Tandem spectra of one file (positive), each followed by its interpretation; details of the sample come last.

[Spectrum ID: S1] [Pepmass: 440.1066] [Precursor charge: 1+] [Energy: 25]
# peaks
	343.124 38 "C12H23O11+ (loss of H3NO3S)"
	326.117 9
	325.113 95
	202.078 27
	198.097 9 "C6H16NO6+"
	181.795 10
	180.087 19 "C6H14NO5+"
	163.060 100 "C6H11O5+"
	145.049 79 "C6H9O4+"
	127.039 48 "C6H7O3+"
	120.861 10
	97.028 21 "C5H5O2+"
	91.039 25 "C3H7O3+"
	85.028 49 "C4H5O2+"
Interpretation: Likely formula C12H22O14S ([M+NH4]+, ion C12H26NO14S+). Class: Organooxygen compounds. Estimated probability 0.95. Retention 162 s.

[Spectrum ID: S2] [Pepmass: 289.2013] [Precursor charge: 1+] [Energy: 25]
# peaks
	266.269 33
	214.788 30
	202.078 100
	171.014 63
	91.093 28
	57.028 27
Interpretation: No confident match or formula. Retention 163 s.

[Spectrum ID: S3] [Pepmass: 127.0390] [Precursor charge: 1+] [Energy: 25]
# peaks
	127.039 100 "C6H7O3+ (precursor)"
	109.101 6
	109.065 4
	109.028 45 "C6H5O2+ (loss of H2O)"
	108.044 5
	99.080 5
	90.948 13
	85.065 6
	81.070 21
	81.034 17 "C5H5O+ (loss of CH2O2)"
	71.049 8 "C4H7O+ (loss of C2O2)"
	69.034 5 "C4H5O+ (loss of C2H2O2)"
	55.018 5 "C3H3O+ (loss of C3H4O2)"
	53.039 12 "C4H5+ (loss of C2H2O3)"
Interpretation: The ion is C6H7O3+. Estimated probability 1.00. Retention 164 s.

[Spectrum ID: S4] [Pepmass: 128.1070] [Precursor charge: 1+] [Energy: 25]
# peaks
	128.107 100 "C7H14NO+ (precursor)"
	110.060 7
	109.101 6
	109.028 23
	105.003 10
	100.076 17 "C5H10NO+ (loss of C2H4)"
	100.024 7
	86.060 69 "C4H8NO+ (loss of C3H6)"
	82.065 51 "C5H8N+ (loss of C2H6O)"
	81.070 15 "C6H9+ (loss of CH5NO)"
	81.034 8
	70.065 8 "C4H8N+ (loss of C3H6O)"
	58.065 7 "C3H8N+ (loss of C4H6O)"
	55.054 15 "C4H7+ (loss of C3H7NO)"
Interpretation: The ion is C7H14NO+. Estimated probability 0.97. Retention 166 s.
Candidates for C7H13NO [M+H]+, with the chance of each: 0.27 3-quinuclidinol, OC1CN2CCC1CC2; 0.73 none of these

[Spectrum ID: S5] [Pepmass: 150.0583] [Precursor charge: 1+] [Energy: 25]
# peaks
	150.058 26 "C5H12NO2S+ (precursor)"
	133.032 80 "C5H9O2S+ (loss of NH3)"
	121.028 3
	105.037 2 "C4H9OS+ (loss of CH3NO)"
	104.053 100 "C4H10NS+ (loss of CH2O2)"
	102.055 29 "C4H8NO2+ (loss of CH4S)"
	90.948 2
	87.026 16 "C4H7S+ (loss of CH5NO2)"
	85.028 3 "C4H5O2+ (loss of CH7NS)"
	84.044 3 "C4H6NO+ (loss of CH6OS)"
	74.060 7 "C3H8NO+ (loss of C2H4OS)"
	74.024 8 "C2H4NO2+ (loss of C3H8S)"
	61.011 54 "C2H5S+ (loss of C3H7NO2)"
	56.049 88 "C3H6N+ (loss of C2H6O2S)"
Interpretation: C5H11NO2S, seen as [M+H]+. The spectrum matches Methionine, CSCCC(N)C(=O)O (MSI level 2). Isomers are not excluded. Compound class: Organic acids and derivatives > Carboxylic acids and derivatives. Retention 174 s.

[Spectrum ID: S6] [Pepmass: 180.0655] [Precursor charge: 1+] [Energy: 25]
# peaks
	180.065 39 "C9H10NO3+ (precursor)"
	162.091 3
	161.961 2
	152.071 72 "C8H10NO2+ (loss of CO)"
	134.060 34 "C8H8NO+ (loss of CH2O2)"
	122.060 3
	117.980 6
	116.972 2
	108.044 100 "C6H6NO+ (loss of C3H4O2)"
	106.065 23 "C7H8N+ (loss of C2H2O3)"
	94.065 5 "C6H8N+ (loss of C3H2O3)"
	80.050 8 "C5H6N+ (loss of C4H4O3)"
	79.054 7 "C6H7+ (loss of C3H3NO3)"
	75.044 5 "C3H7O2+ (loss of C6H3NO)"
Interpretation: The ion is C9H10NO3+. Estimated probability 1.00. Retention 175 s.
Candidates, with the chance of each: 0.17 2-[2-formyl-5-(hydroxymethyl)pyrrol-1-yl]propanoic acid, CC(C(=O)O)n1c(C=O)ccc1CO as [M+H-H2O]+ (in silico); 0.04 CC1C(=O)OCc2ccc(C=O)n21 as [M+H]+; 0.79 none of these

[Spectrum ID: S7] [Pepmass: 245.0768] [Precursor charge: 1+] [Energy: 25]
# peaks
	227.102 22
	209.056 98 "C9H9N2O4+ (loss of 2 H2O)"
	202.078 67
	191.045 63 "C9H7N2O3+ (loss of 3 H2O)"
	179.046 27 "C8H7N2O3+ (loss of CH6O3)"
	167.045 53 "C7H7N2O3+ (loss of C2H6O3)"
	163.050 40 "C8H7N2O2+ (loss of CH6O4)"
	155.045 85 "C6H7N2O3+ (loss of C3H6O3)"
	125.035 100 "C5H5N2O2+ (loss of C4H8O4)"
	116.071 19
	70.065 20
	68.040 19
	59.012 19
	58.906 21
Interpretation: Formula C9H12N2O6, ion [M+H]+. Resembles Pseudouridine (OCC1OC(c2cnc(O)nc2O)C(O)C1O) but not peak for peak; possibly an isomer. Belongs to Nucleoside and nucleotide analogues. Retention 178 s.

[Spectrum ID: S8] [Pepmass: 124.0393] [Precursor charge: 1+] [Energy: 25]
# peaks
	124.039 100 "C6H6NO2+ (precursor)"
	112.039 1
	96.044 13 "C5H6NO+ (loss of CO)"
	95.049 2
	80.050 11 "C5H6N+ (loss of CO2)"
	53.039 1 "C4H5+ (loss of C2HNO2)"
Interpretation: The ion is C6H6NO2+. Class: Pyridines and derivatives. Estimated probability 1.00. Retention 179 s.

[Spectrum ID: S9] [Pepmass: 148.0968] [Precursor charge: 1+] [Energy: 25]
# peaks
	148.097 39 "C6H14NO3+ (precursor)"
	130.050 11
	114.971 2
	102.091 89 "C5H12NO+ (loss of CH2O2)"
	102.055 100 "C4H8NO2+ (loss of C2H6O)"
	85.028 4 "C4H5O2+ (loss of C2H9NO)"
	84.081 2
	84.044 55 "C4H6NO+ (loss of C2H8O2)"
	74.060 35 "C3H8NO+ (loss of C3H6O2)"
	74.024 29 "C2H4NO2+ (loss of C4H10O)"
	59.049 10 "C3H7O+ (loss of C3H7NO2)"
	58.065 71 "C3H8N+ (loss of C3H6O3)"
	56.050 63 "C3H6N+ (loss of C3H8O3)"
	55.054 2
Interpretation: The ion is C6H14NO3+. Class: Carboxylic acids and derivatives. Estimated probability 1.00. Retention 182 s.

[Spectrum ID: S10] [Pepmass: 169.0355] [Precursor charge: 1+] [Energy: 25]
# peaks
	169.035 100 "C5H5N4O3+ (precursor)"
	152.009 9
	151.025 1 "C5H3N4O2+ (loss of H2O)"
	144.040 1
	141.041 32 "C4H5N4O2+ (loss of CO)"
	126.030 17 "C4H4N3O2+ (loss of HNCO)"
	124.014 1 "C4H2N3O2+ (loss of CH3NO)"
	109.065 1
	99.019 1
	98.035 6 "C3H4N3O+ (loss of C2HNO2)"
	96.019 2 "C3H2N3O+ (loss of C2H3NO2)"
	70.040 5
	55.029 2
Interpretation: C5H4N4O3, seen as [M+H]+. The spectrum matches Uric acid, Oc1nc(O)c2nc(O)[nH]c2n1 (MSI level 2). Class: Organoheterocyclic compounds / Imidazopyrimidines. Retention 183 s.

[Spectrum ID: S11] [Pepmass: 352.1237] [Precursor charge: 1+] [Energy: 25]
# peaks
	334.113 96 "C13H20NO9+ (loss of H2O)"
	316.103 100 "C13H18NO8+ (loss of 2 H2O)"
	274.093 51 "C11H16NO7+ (loss of C2H6O3)"
	214.072 26 "C9H12NO5+ (loss of C4H10O5)"
	202.078 47
	197.045 41
	196.060 51
	179.034 74 "C9H7O4+ (loss of C4H15NO6)"
	178.050 28 "C9H8NO3+ (loss of C4H14O7)"
	169.035 47
	167.034 46 "C8H7O4+ (loss of C5H15NO6)"
	151.039 22 "C8H7O3+"
	121.028 42 "C7H5O2+"
	101.060 43 "C5H9O2+"
Interpretation: Ion formula probably C13H22NO10+. Estimated probability 0.81. Retention 184 s.

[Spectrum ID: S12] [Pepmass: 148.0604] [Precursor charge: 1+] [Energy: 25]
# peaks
	148.060 7 "C5H10NO4+ (precursor)"
	130.050 20 "C5H8NO3+ (loss of H2O)"
	102.091 81
	102.055 100 "C4H8NO2+ (loss of CH2O2)"
	101.060 3
	91.054 4
	85.028 6 "C4H5O2+ (loss of CH5NO2)"
	84.081 3
	84.044 75 "C4H6NO+ (loss of CH2O2 + H2O)"
	74.060 32 "C3H8NO+ (loss of C2H2O3)"
	74.024 27 "C2H4NO2+ (loss of C3H6O2)"
	59.049 10 "C3H7O+ (loss of C2H3NO3)"
	58.065 61 "C3H8N+ (loss of C2H2O4)"
	56.050 57 "C3H6N+ (loss of C2H4O4)"
Interpretation: Likely formula C5H9NO4 ([M+H]+, ion C5H10NO4+). Class: Carboxylic acids and derivatives. Estimated probability 0.99. Retention 185 s.
Candidates for C5H9NO4 [M+H]+, with the chance of each: 0.24 threo-beta-Methylaspartic acid, CC(C(=O)O)C(N)C(=O)O; 0.17 2-amino-4-hydroxy-3-oxopentanoic acid, CC(O)C(=O)C(N)C(=O)O; 0.06 2-formamido-3-hydroxybutanoic acid, CC(O)C(NC=O)C(=O)O; 0.03 glutamic acid, NC(CCC(=O)O)C(=O)O; 0.50 none of these

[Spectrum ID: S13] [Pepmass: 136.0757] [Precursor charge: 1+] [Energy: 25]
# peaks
	136.076 69 "C8H10NO+ (precursor)"
	119.049 35 "C8H7O+ (loss of NH3)"
	119.035 15
	118.065 9 "C8H8N+ (loss of H2O)"
	117.960 3
	110.035 17
	109.065 4
	109.010 3
	107.049 7 "C7H7O+ (loss of CH3N)"
	94.944 4
	94.040 5
	91.054 100 "C7H7+ (loss of CH3NO)"
	90.948 11
	72.937 7
Interpretation: The ion is C8H10NO+. May be an in-source fragment. Estimated probability 1.00. Retention 192 s.

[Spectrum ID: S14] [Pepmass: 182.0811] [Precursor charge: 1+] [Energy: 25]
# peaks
	182.081 8 "C9H12NO3+ (precursor)"
	165.055 44 "C9H9O3+ (loss of NH3)"
	159.969 1
	147.044 16 "C9H7O2+ (loss of H2O + NH3)"
	137.079 2
	136.076 100 "C8H10NO+ (loss of CH2O2)"
	131.974 3
	123.044 43 "C7H7O2+ (loss of C2H5NO)"
	121.065 1
	119.049 31 "C8H7O+ (loss of CH5NO2)"
	113.964 4
	95.049 7 "C6H7O+ (loss of C3H5NO2)"
	91.054 17 "C7H7+ (loss of C2H5NO3)"
	90.948 1
Interpretation: The ion is C9H12NO3+. Class: Carboxylic acids and derivatives. Estimated probability 1.00. Retention 199 s.

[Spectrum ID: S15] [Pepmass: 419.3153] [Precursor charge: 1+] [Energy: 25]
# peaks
	315.978 5
	302.243 6
	254.972 7
	253.285 5
	212.985 6
	202.078 18
	167.034 6 "C8H7O4+"
	150.933 10
	149.023 100 "C8H5O3+"
	127.148 5 "C9H19+"
	85.101 44 "C6H13+"
	71.086 55 "C5H11+"
Interpretation: The ion is C26H43O4+. Class: Benzene and substituted derivatives. Estimated probability 1.00. Retention 203 s.

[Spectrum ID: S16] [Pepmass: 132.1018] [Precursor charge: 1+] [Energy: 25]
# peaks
	132.102 7 "C6H14NO2+ (precursor)"
	86.096 100 "C5H12N+ (loss of CH2O2)"
	69.070 2
Interpretation: Likely formula C6H13NO2 ([M+H]+, ion C6H14NO2+). Class: Carboxylic acids and derivatives. Estimated probability 0.99. Retention 209 s.
Candidates for C6H13NO2 [M+H]+, with the chance of each: 0.47 Leucine, CC(C)CC(N)C(=O)O; 0.12 Isoleucine, CCC(C)C(N)C(=O)O; 0.03 Norleucine, CCCCC(N)C(=O)O; 0.38 none of these

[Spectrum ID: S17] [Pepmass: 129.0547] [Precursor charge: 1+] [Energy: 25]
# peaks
	111.044 14 "C6H7O2+ (loss of H2O)"
	101.060 8 "C5H9O2+ (loss of CO)"
	100.076 14
	88.076 9
	87.008 8 "C3H3O3+ (loss of C3H6)"
	86.060 33
	84.044 43
	83.086 16
	83.060 15
	83.049 21 "C5H7O+ (loss of CH2O2)"
	82.065 27
	69.070 12
	68.997 100 "C3HO2+ (loss of C3H8O)"
	55.054 40 "C4H7+ (loss of C2H2O3)"
Interpretation: The ion is C6H9O3+. May be an in-source fragment. Estimated probability 0.92. Retention 218 s.

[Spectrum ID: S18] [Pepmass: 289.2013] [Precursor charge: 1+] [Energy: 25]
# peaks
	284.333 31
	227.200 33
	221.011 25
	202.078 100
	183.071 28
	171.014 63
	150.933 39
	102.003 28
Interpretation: Unknown. Retention 228 s.

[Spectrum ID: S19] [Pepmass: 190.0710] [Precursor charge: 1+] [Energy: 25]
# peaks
	172.060 4 "C7H10NO4+ (loss of H2O)"
	169.035 11
	167.055 20
	149.044 3
	149.023 3
	148.060 15 "C5H10NO4+ (loss of C2H2O)"
	147.848 2
	146.029 2
	144.065 2 "C6H10NO3+ (loss of CH2O2)"
	130.050 100 "C5H8NO3+ (loss of C2H4O2)"
	117.135 2
	102.055 19 "C4H8NO2+ (loss of C3H4O3)"
	84.044 47 "C4H6NO+ (loss of C3H6O4)"
Interpretation: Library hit: N-acetyl-dl-glutamic acid; C7H11NO5; [M+H]+; O=C(O)C(CCC(=O)O)N=C(C)O. Compound class: Organic acids and derivatives / Carboxylic acids and derivatives. Retention 234 s.

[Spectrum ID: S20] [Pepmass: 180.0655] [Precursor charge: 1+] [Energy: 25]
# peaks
	180.065 34 "C9H10NO3+ (precursor)"
	162.091 6
	152.070 67 "C8H10NO2+ (loss of CO)"
	137.082 18
	134.060 42 "C8H8NO+ (loss of CH2O2)"
	122.060 4
	117.980 6
	108.044 100 "C6H6NO+ (loss of C3H4O2)"
	106.065 24 "C7H8N+ (loss of C2H2O3)"
	95.060 4
	94.065 5 "C6H8N+ (loss of C3H2O3)"
	80.050 9 "C5H6N+ (loss of C4H4O3)"
	79.054 8 "C6H7+ (loss of C3H3NO3)"
	68.050 4
Interpretation: The ion is C9H10NO3+. Estimated probability 1.00. Retention 236 s.
Candidates, with the chance of each: 0.13 2-[2-formyl-5-(hydroxymethyl)pyrrol-1-yl]propanoic acid, CC(C(=O)O)n1c(C=O)ccc1CO as [M+H-H2O]+ (in silico); 0.11 CC1C(=O)OCc2ccc(C=O)n21 as [M+H]+; 0.76 none of these

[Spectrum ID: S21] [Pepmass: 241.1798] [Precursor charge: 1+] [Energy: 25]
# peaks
	230.165 23
	202.078 67
	186.891 24
	167.107 22 "C10H15O2+ (loss of C4H10O)"
	150.941 32
	150.930 27
	150.000 21
	129.054 28 "C6H9O3+ (loss of C8H16)"
	111.044 52 "C6H7O2+ (loss of C8H18O)"
	102.957 23
	101.060 100 "C5H9O2+ (loss of C9H16O)"
	83.049 26 "C5H7O+ (loss of C9H18O2)"
	71.086 33 "C5H11+ (loss of C9H14O3)"
	55.054 39 "C4H7+ (loss of C10H18O3)"
Interpretation: The ion is C14H25O3+. Estimated probability 0.99. Retention 248 s.

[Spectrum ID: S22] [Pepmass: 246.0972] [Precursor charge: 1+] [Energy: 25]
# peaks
	202.078 13
	168.065 19 "C8H10NO3+ (loss of C2H6O3)"
	163.048 5
	150.934 5
	138.055 100 "C7H8NO2+ (loss of C3H8O4)"
	126.055 22 "C6H8NO2+ (loss of C4H8O4)"
	96.044 11 "C5H6NO+ (loss of C5H10O5)"
	91.092 5
	83.927 4
	77.978 4
Interpretation: The ion is C10H16NO6+. Class: Organooxygen compounds. Estimated probability 0.97. Retention 267 s.
Candidates for C10H17NO7 [M+H-H2O]+, with the chance of each: 0.12 CC(=O)NC1C(O)OC(CO)C(OC(C)=O)C1O; 0.11 CC(=O)NC1C(O)OC(COC(C)=O)C(O)C1O; 0.04 CC(=O)N(C(C)=O)C1C(O)OC(CO)C(O)C1O; 0.73 none of these

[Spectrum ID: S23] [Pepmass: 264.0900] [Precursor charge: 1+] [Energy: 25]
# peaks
	264.090 49 "C10H18NO5S+ (precursor)"
	246.080 27 "C10H16NO4S+ (loss of H2O)"
	228.069 29 "C10H14NO3S+ (loss of 2 H2O)"
	216.069 11 "C9H14NO3S+ (loss of CH4O2)"
	202.078 15
	200.074 8 "C9H14NO2S+ (loss of CH2O2 + H2O)"
	187.062 6
	186.058 100 "C8H12NO2S+ (loss of C2H6O3)"
	184.043 14 "C8H10NO2S+ (loss of C2H8O3)"
	182.063 6 "C9H12NOS+ (loss of CH6O4)"
	170.063 10 "C8H12NOS+ (loss of C2H6O4)"
	157.055 7
	138.055 16 "C7H8NO2+ (loss of C3H10O3S)"
	132.958 6 "C3HO4S+ (loss of C7H17NO)"
Interpretation: Likely formula C10H17NO5S ([M+H]+, ion C10H18NO5S+). Class: Azoles. Estimated probability 0.96. Retention 274 s.

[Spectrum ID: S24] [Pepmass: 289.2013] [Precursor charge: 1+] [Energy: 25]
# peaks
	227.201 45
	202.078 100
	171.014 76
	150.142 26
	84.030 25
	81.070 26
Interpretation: Unknown. Retention 277 s.

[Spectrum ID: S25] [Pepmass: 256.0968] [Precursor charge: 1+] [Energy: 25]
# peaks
	242.138 5
	228.102 70 "C14H14NO2+ (loss of CO)"
	210.091 39 "C14H12NO+ (loss of CH2O2)"
	202.078 15
	183.100 5
	182.096 100 "C13H12N+ (loss of C2H2O3)"
	180.081 13 "C13H10N+ (loss of C2H4O3)"
	174.209 5
	165.070 16 "C13H9+ (loss of C2H5NO3)"
	149.861 5
Interpretation: Likely formula C15H13NO3 ([M+H]+, ion C15H14NO3+). Estimated probability 0.79. Retention 302 s.
Candidates for C15H13NO3 [M+H]+, with the chance of each: 0.19 O=Cc1ccc2n1C(Cc1ccccc1)C(=O)OC2; 0.81 none of these

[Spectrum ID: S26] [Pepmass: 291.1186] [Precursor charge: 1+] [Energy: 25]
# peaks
	291.119 30 "C11H19N2O7+ (precursor)"
	274.092 12 "C11H16NO7+ (loss of NH3)"
	231.097 11 "C9H15N2O5+ (loss of C2H4O2)"
	228.087 13 "C10H14NO5+ (loss of CH5NO2)"
	219.967 16
	202.078 14
	186.076 15 "C8H12NO4+ (loss of C3H7NO3)"
	185.092 9 "C8H13N2O3+ (loss of C3H6O4)"
	162.076 66 "C6H12NO4+ (loss of C5H7NO3)"
	144.065 24 "C6H10NO3+ (loss of C5H9NO4)"
	130.050 20 "C5H8NO3+ (loss of C6H11NO4)"
	120.065 20 "C4H10NO3+ (loss of C7H9NO4)"
	102.055 100 "C4H8NO2+ (loss of C7H11NO5)"
	84.044 31 "C4H6NO+"
Interpretation: Likely formula C11H18N2O7 ([M+H]+, ion C11H19N2O7+). Class: Carboxylic acids and derivatives. Estimated probability 0.95. Retention 319 s.
Candidates for C11H18N2O7 [M+H]+, with the chance of each: 0.12 CC(=O)OCCC(NC(=O)CCC(N)C(=O)O)C(=O)O (in silico); 0.88 none of these

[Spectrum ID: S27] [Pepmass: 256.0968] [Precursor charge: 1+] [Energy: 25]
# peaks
	228.102 70 "C14H14NO2+ (loss of CO)"
	210.091 46 "C14H12NO+ (loss of CH2O2)"
	202.078 20
	183.100 11
	182.096 100 "C13H12N+ (loss of C2H2O3)"
	180.081 15 "C13H10N+ (loss of C2H4O3)"
	166.213 6
	165.070 18 "C13H9+ (loss of C2H5NO3)"
	150.989 5
	150.956 6
	150.936 8
Interpretation: Likely formula C15H13NO3 ([M+H]+, ion C15H14NO3+). Estimated probability 0.79. Retention 373 s.
Candidates for C15H13NO3 [M+H]+, with the chance of each: 0.19 O=Cc1ccc2n1C(Cc1ccccc1)C(=O)OC2; 0.81 none of these

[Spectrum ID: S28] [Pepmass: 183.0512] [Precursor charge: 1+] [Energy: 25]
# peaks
	183.051 100 "C6H7N4O3+ (precursor)"
	168.028 9 "C5H4N4O3+•"
	166.025 13 "C6H4N3O3+ (loss of NH3)"
	165.041 2 "C6H5N4O2+ (loss of H2O)"
	159.969 5
	155.056 2 "C5H7N4O2+ (loss of CO)"
	141.959 2
	140.045 15 "C5H6N3O2+ (loss of HNCO)"
	131.974 8
	113.964 12
	112.051 12 "C4H6N3O+ (loss of C2HNO2)"
	90.948 2
	72.937 2
	69.045 2 "C3H5N2+ (loss of C3H2N2O3)"
Interpretation: Likely formula C6H6N4O3 ([M+H]+, ion C6H7N4O3+). Estimated probability 0.99. Retention 382 s.
Candidates for C6H6N4O3 [M+H]+, with the chance of each: 0.34 7-Methyluric acid, Cn1c(=O)[nH]c2[nH]c(=O)[nH]c(=O)c21; 0.06 5-methyl-3,7-dihydropurine-2,6,8-trione, CC12NC(=O)N=C1NC(=O)NC2=O; 0.03 7-hydroxy-4a,5-dihydro-1H-pteridine-2,4-dione, O=C1NC(=O)C2NC=C(O)N=C2N1; 0.57 none of these

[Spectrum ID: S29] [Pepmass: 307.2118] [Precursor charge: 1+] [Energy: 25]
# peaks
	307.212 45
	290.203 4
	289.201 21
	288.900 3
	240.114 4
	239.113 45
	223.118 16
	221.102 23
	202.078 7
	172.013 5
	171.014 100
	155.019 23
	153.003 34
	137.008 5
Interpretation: No confident match or formula. Retention 384 s.

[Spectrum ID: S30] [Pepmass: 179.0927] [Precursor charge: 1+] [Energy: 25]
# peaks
	179.093 16 "C8H11N4O+ (precursor)"
	152.070 43
	137.082 100 "C6H9N4+ (loss of C2H2O)"
	134.060 20
	131.974 18
	120.055 9 "C6H6N3+ (loss of C2H5NO)"
	117.980 24
	116.972 12
	113.964 27
	108.044 62 "C6H6NO+ (loss of C2H5N3)"
	106.065 16 "C7H8N+ (loss of CH3N3O)"
	95.060 39 "C5H7N2+ (loss of C3H4N2O)"
	94.065 8 "C6H8N+ (loss of C2H3N3O)"
	68.050 12 "C4H6N+ (loss of C4H5N3O)"
Interpretation: The ion is C8H11N4O+. Estimated probability 0.95. Retention 412 s.

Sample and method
Source: Homo sapiens
MS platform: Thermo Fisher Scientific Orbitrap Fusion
Sample: material: infant stool; clinical group: maternal vitamin D sufficient (25-D >45 ng/mL); extract: methanol; sample source: Infant Stool MS Ionization; chromatography: Reversed phase; Phenomenex Luna C18 (100 mm x 1 mm, 3-micron, 100 angstrom Pore); vitamin d status: High
Project: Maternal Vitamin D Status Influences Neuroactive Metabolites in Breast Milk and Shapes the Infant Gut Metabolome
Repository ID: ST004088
